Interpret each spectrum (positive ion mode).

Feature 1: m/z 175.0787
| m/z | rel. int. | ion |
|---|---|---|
| 61.0110 | 21 | C2H5S+ |
| 69.0702 | 100 | C5H9+ |
| 73.0650 | 17 | C4H9O+ |
| 87.0263 | 4 | C4H7S+ (C4H8O2 lost) |
| 97.0648 | 13 | C6H9O+ (C2H6OS lost) |
| 115.0753 | 13 | C6H11O2+ (C2H4S lost) |
| 130.0651 | 4 |  |
Interpretation: The ion is C8H15O2S+. (p = 0.94). RT = 1.8 min

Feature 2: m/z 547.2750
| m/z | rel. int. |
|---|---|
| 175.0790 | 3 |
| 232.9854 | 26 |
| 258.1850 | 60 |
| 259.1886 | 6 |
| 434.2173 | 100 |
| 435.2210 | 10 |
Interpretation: Not annotated. RT = 1.8 min

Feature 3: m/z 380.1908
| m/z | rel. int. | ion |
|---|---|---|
| 81.0700 | 26 | C6H9+ |
| 93.0697 | 11 | C7H9+ |
| 95.0854 | 12 | C7H11+ |
| 107.0854 | 74 | C8H11+ |
| 109.1011 | 29 | C8H13+ |
| 111.0805 | 20 | C7H11O+ |
| 123.1167 | 78 | C9H15+ |
| 133.1008 | 22 | C10H13+ |
| 141.0184 | 21 | C6H5O4+ |
| 151.1118 | 87 | C10H15O+ |
| 169.1222 | 100 | C10H17O2+ |
| 181.0496 | 11 | C9H9O4+ |
| 187.1328 | 12 | C10H19O3+ |
| 256.1695 | 13 |  |
Interpretation: C16H30NO9+; most likely C16H26O9 as [M+NH4]+. No structure assigned. (p = 0.96). RT = 1.8 min

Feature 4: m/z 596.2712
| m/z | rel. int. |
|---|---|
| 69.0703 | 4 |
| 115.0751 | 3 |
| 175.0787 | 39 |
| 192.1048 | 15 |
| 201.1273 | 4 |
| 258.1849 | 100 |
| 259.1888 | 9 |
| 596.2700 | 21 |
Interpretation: Unknown. RT = 1.8 min

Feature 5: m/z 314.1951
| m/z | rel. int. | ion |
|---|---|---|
| 60.0812 | 17 | C3H10N+ |
| 72.0810 | 4 | C4H10N+ |
| 84.0809 | 4 |  |
| 85.0284 | 100 | C4H5O2+ |
| 93.0699 | 21 | C7H9+ |
| 107.0854 | 8 | C8H11+ |
| 121.0282 | 7 | C7H5O2+ |
| 135.0803 | 16 | C9H11O+ |
| 144.1018 | 5 | C7H14NO2+ |
| 153.0909 | 21 | C9H13O2+ |
| 208.0426 | 5 |  |
| 237.1119 | 10 | C13H17O4+ (C3H11NO lost) |
| 255.1236 | 4 |  |
| 314.1953 | 85 | C16H28NO5+ precursor |
Interpretation: Fragments are those of a acylcarnitine. Mass fits CAR 9:2;O, C16H27NO5, as [M+H]+. RT = 1.8 min

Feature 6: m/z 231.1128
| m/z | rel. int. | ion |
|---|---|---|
| 61.0401 | 13 |  |
| 86.0965 | 9 |  |
| 126.0910 | 9 |  |
| 130.0649 | 16 | C9H8N+ |
| 144.0805 | 9 | C10H10N+ (C3H5NO2 lost) |
| 146.0600 | 11 | C9H8NO+ (C4H7NO lost) |
| 158.0965 | 100 | C11H12N+ (C2H3NO2 lost) |
| 168.0807 | 17 | C12H10N+ (CH5NO2 lost) |
| 168.1013 | 9 |  |
| 175.0966 | 10 |  |
| 185.1284 | 9 |  |
| 188.0706 | 34 | C11H10NO2+ (C2H5N lost) |
| 214.0862 | 23 | C13H12NO2+ (NH3 lost) |
| 231.1130 | 19 | C13H15N2O2+ precursor |
Interpretation: [M+H]+ of C13H14N2O2. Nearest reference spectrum Tetrahydroharman-3-carboxylic acid, CC1NC(C(=O)O)Cc2c1[nH]c1ccccc21; the fit is partial, so an isomer is as likely. RT = 1.8 min

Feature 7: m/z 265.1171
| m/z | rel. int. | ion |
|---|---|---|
| 83.0604 | 5 | C4H7N2+ |
| 84.0444 | 23 | C4H6NO+ |
| 91.0542 | 16 | C7H7+ benzyl/tropylium |
| 101.0709 | 4 | C4H9N2O+ |
| 129.0657 | 13 | C5H9N2O2+ |
| 130.0498 | 100 | C5H8NO3+ (piece *C(CCC(N)=O)C(=O)O) |
| 136.0757 | 16 | C8H10NO+ (piece *NC(=O)Cc1ccccc1) |
| 147.0764 | 11 | C5H11N2O3+ (piece *NC(CCC(N)=O)C(=O)O) |
| 158.0796 | 4 |  |
| 163.0025 | 7 |  |
| 265.1158 | 11 | C13H17N2O4+ precursor |
Interpretation: Putatively Phenylacetylglutamine (C13H16N2O4, [M+H]+): c1ccc(CC(=O)NC(CCC(N)=O)C(=O)O)cc1. RT = 1.9 min

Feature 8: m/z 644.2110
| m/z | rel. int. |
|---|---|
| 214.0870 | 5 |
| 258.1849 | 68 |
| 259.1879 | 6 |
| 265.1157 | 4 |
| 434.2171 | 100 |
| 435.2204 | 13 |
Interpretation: Unknown. RT = 1.9 min

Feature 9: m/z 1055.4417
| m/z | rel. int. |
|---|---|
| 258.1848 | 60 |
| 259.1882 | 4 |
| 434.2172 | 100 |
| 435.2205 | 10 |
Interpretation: No annotation. RT = 1.9 min

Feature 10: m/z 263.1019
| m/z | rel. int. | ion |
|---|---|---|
| 70.0653 | 4 |  |
| 116.0705 | 25 | C5H10NO2+ |
| 120.0807 | 21 | C8H10N+ |
| 130.0650 | 12 | C9H8N+ |
| 157.0760 | 100 | C10H9N2+ |
| 158.0601 | 16 | C10H8NO+ |
| 158.0794 | 4 |  |
| 175.0865 | 55 | C10H11N2O+ (C3H4O3 lost) |
| 203.0813 | 22 | C11H11N2O2+ (C2H4O2 lost) |
| 217.0971 | 7 | C12H13N2O2+ (CH2O2 lost) |
| 221.0921 | 23 | C11H13N2O3+ (C2H2O lost) |
| 245.0916 | 9 | C13H13N2O3+ (H2O lost) |
| 263.1023 | 4 | C13H15N2O4+ precursor |
Interpretation: C13H15N2O4+; most likely C13H14N2O4 as [M+H]+. No structure assigned. (p = 0.99). RT = 1.9 min.
Possible structures for C13H14N2O4 [M+H]+ (probability): CC(=O)N1C(C(=O)O)CC2(O)c3ccccc3NC12 (40%) | 2-acetamido-3-(2-oxo-1,3-dihydroindol-3-yl)propanoic acid, CC(=O)NC(CC1C(=O)Nc2ccccc21)C(=O)O (16%) | other (44%)

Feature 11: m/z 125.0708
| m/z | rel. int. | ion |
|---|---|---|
| 80.0496 | 12 | C5H6N+ (CH3NO lost) |
| 81.0336 | 5 | C5H5O+ (CH4N2 lost) |
| 81.0699 | 2 |  |
| 82.0652 | 6 | C5H8N+ (HNCO lost) |
| 84.0444 | 6 | C4H6NO+ (C2H3N lost) |
| 84.0808 | 5 |  |
| 84.9598 | 7 |  |
| 96.0444 | 6 | C5H6NO+ (CH3N lost) |
| 96.0681 | 23 |  |
| 97.0760 | 39 | C5H9N2+ (CO lost) |
| 98.0599 | 5 | C5H8NO+ (HCN lost) |
| 107.0602 | 4 | C6H7N2+ (H2O lost) |
| 108.0443 | 32 | C6H6NO+ (NH3 lost) |
| 125.0709 | 100 | C6H9N2O+ precursor |
Interpretation: C6H9N2O+; most likely C6H8N2O as [M+H]+. No structure assigned. (p = 0.83). RT = 1.9 min

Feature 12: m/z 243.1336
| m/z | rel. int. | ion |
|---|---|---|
| 69.0701 | 14 | C5H9+ |
| 83.0604 | 7 | C4H7N2+ |
| 84.0444 | 57 | C4H6NO+ |
| 86.0964 | 45 | C5H12N+ |
| 97.0648 | 5 | C6H9O+ |
| 101.0709 | 5 | C4H9N2O+ |
| 114.0913 | 14 | C6H12NO+ |
| 129.0657 | 33 | C5H9N2O2+ |
| 130.0498 | 100 | C5H8NO3+ |
| 132.1018 | 19 | C6H14NO2+ |
| 147.0762 | 16 | C5H11N2O3+ (C6H8O lost) |
| 168.0807 | 14 |  |
| 182.0963 | 9 |  |
| 197.1283 | 36 | C10H17N2O2+ (CH2O2 lost) |
Interpretation: The ion is C11H19N2O4+. (p = 1.00). RT = 1.9 min

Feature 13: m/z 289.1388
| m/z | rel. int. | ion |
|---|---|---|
| 70.0290 | 16 | C3H4NO+ |
| 86.0965 | 100 | C5H12N+ |
| 88.0393 | 21 | C3H6NO2+ |
| 130.0498 | 10 | C5H8NO3+ |
| 132.1018 | 31 | C6H14NO2+ |
| 155.1177 | 5 | C8H15N2O+ |
| 158.0449 | 14 | C6H8NO4+ |
| 183.1127 | 4 |  |
| 201.1232 | 15 | C9H17N2O3+ (C3H4O3 lost) |
| 225.1234 | 5 | C11H17N2O3+ (CH2O2 + H2O lost) |
| 247.1286 | 6 | C10H19N2O5+ (C2H2O lost) |
Interpretation: C12H21N2O6+; most likely C12H20N2O6 as [M+H]+. No structure assigned. Likely class: Carboxylic acids and derivatives. (p = 1.00). RT = 1.9 min

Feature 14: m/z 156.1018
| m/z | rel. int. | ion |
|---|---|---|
| 67.0545 | 29 | C5H7+ (C3H7NO2 lost) |
| 93.0698 | 11 | C7H9+ (CH5NO2 lost) |
| 95.0854 | 31 | C7H11+ (CH3NO2 lost) |
| 110.0713 | 7 |  |
| 111.0804 | 10 | C7H11O+ (CH3NO lost) |
| 114.0661 | 47 |  |
| 139.0752 | 100 | C8H11O2+ (NH3 lost) |
| 140.0786 | 4 |  |
| 156.1018 | 19 | C8H14NO2+ precursor |
Interpretation: The ion is C8H14NO2+. (p = 0.99). RT = 1.9 min

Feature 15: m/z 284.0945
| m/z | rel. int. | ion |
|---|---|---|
| 56.0499 | 18 | C3H6N+ |
| 61.0400 | 22 |  |
| 74.0238 | 18 | C2H4NO2+ |
| 75.0265 | 10 | C3H7S+ |
| 84.0808 | 8 | C5H10N+ |
| 91.0541 | 16 | C7H7+ |
| 149.0261 | 6 | C5H9O3S+ |
| 166.0531 | 29 | C5H12NO3S+ |
| 174.0913 | 43 | C11H12NO+ |
| 178.0858 | 5 | C10H12NO2+ |
| 182.0964 | 21 | C13H12N+ |
| 197.1283 | 12 |  |
| 220.0968 | 100 | C12H14NO3+ (CH4OS lost) |
| 221.0996 | 7 |  |
Interpretation: C13H18NO4S+; most likely C13H17NO4S as [M+H]+. No structure assigned. (p = 0.97). RT = 2.0 min.
Possible structures for C13H17NO4S [M+H]+ (probability): 4-methylsulfinyl-2-[(2-phenylacetyl)amino]butanoic acid, CS(=O)CCC(NC(=O)Cc1ccccc1)C(=O)O (in silico) (22%) | other (78%)

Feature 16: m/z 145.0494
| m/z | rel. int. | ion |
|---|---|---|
| 57.0339 | 6 | C3H5O+ (C3H4O3 lost) |
| 69.0337 | 5 | C4H5O+ (C2H4O3 lost) |
| 71.0493 | 30 | C4H7O+ (C2H2O3 lost) |
| 81.0336 | 10 | C5H5O+ (CH2O2 + H2O lost) |
| 84.0445 | 5 |  |
| 84.9597 | 17 |  |
| 85.0284 | 17 | C4H5O2+ (C2H4O2 lost) |
| 86.0600 | 35 |  |
| 98.0600 | 28 |  |
| 98.0963 | 33 |  |
| 99.0440 | 100 | C5H7O2+ (CH2O2 lost) |
| 100.0756 | 13 |  |
| 127.0388 | 23 | C6H7O3+ (H2O lost) |
| 145.0495 | 17 | C6H9O4+ precursor |
Interpretation: The ion is C6H9O4+. (p = 1.00). RT = 2.0 min

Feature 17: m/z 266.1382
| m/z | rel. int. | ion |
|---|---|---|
| 60.0811 | 5 | C3H10N+ protonated trimethylamine |
| 84.0444 | 3 |  |
| 85.0284 | 100 | C4H5O2+ acylcarnitine marker |
| 105.0334 | 7 | C7H5O+ benzoyl |
| 130.0497 | 13 |  |
| 207.0650 | 18 | C11H11O4+ (piece *CC(CC(=O)O)OC(=O)c1ccccc1) |
| 266.1381 | 26 | C14H20NO4+ precursor |
Interpretation: Benzoyl-carnitine, C14H20NO4, [M]+, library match (level 2). SMILES C[N+](C)(C)CC(CC(=O)O)OC(=O)c1ccccc1. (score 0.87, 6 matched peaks). RT = 2.0 min

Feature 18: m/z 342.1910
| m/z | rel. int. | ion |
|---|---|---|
| 60.0810 | 22 | C3H10N+ |
| 85.0284 | 76 | C4H5O2+ |
| 93.0698 | 39 | C7H9+ |
| 114.0658 | 13 |  |
| 120.0442 | 84 | C7H6NO+ |
| 135.0802 | 48 | C9H11O+ |
| 149.1074 | 15 |  |
| 153.0905 | 31 | C9H13O2+ |
| 163.0752 | 18 | C10H11O2+ |
| 166.0860 | 26 | C9H12NO2+ |
| 167.1178 | 30 |  |
| 195.0762 | 20 |  |
| 199.0961 | 30 | C10H15O4+ |
| 342.1910 | 100 | C17H28NO6+ precursor |
Interpretation: CAR 10:3;O2, C17H27NO6, [M+H]+; acylcarnitine by its class-specific fragments. Only the carbons, unsaturation and extra oxygens of the chain are known. RT = 2.0 min

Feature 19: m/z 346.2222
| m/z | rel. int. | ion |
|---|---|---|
| 60.0811 | 21 | C3H10N+ |
| 72.0810 | 15 | C4H10N+ |
| 85.0284 | 81 | C4H5O2+ |
| 86.0964 | 52 | C5H12N+ |
| 107.0854 | 29 | C8H11+ |
| 121.1011 | 23 | C9H13+ |
| 149.0961 | 19 | C10H13O+ |
| 153.1272 | 11 | C10H17O+ |
| 167.1066 | 15 | C10H15O2+ |
| 169.0857 | 19 | C9H13O3+ |
| 187.1078 | 13 |  |
| 201.1231 | 83 |  |
| 229.1177 | 12 |  |
| 346.2224 | 100 | C17H32NO6+ precursor |
Interpretation: Fragments are those of a acylcarnitine. Mass fits CAR 10:1;O2, C17H31NO6, as [M+H]+. RT = 2.1 min

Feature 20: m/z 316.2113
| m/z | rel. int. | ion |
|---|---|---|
| 60.0812 | 15 | C3H10N+ |
| 62.0604 | 5 | C2H8NO+ |
| 81.0699 | 10 | C6H9+ |
| 84.0807 | 6 | C5H10N+ |
| 85.0284 | 90 | C4H5O2+ |
| 102.0912 | 100 | C5H12NO+ |
| 109.0646 | 9 | C7H9O+ |
| 123.1166 | 23 | C9H15+ |
| 127.0750 | 5 | C7H11O2+ |
| 137.0595 | 14 | C8H9O2+ |
| 144.1018 | 5 | C7H14NO2+ |
| 211.0963 | 31 |  |
| 257.1015 | 9 |  |
| 316.2118 | 50 | C16H30NO5+ precursor |
Interpretation: [M+H]+ of CAR 9:1;O, C16H29NO5 (rule-based lipid annotation). RT = 2.1 min

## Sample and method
Organism: Homo sapiens
Instrument: Q Exactive
Method: C18 RP-UHPLC, positive mode, Q Exactive
Clinical group: type 1 diabetes, overweight
Material: urine
Project: IIN - Seed Urine Data
Tags: Urine, Diabetes, Human
Accession: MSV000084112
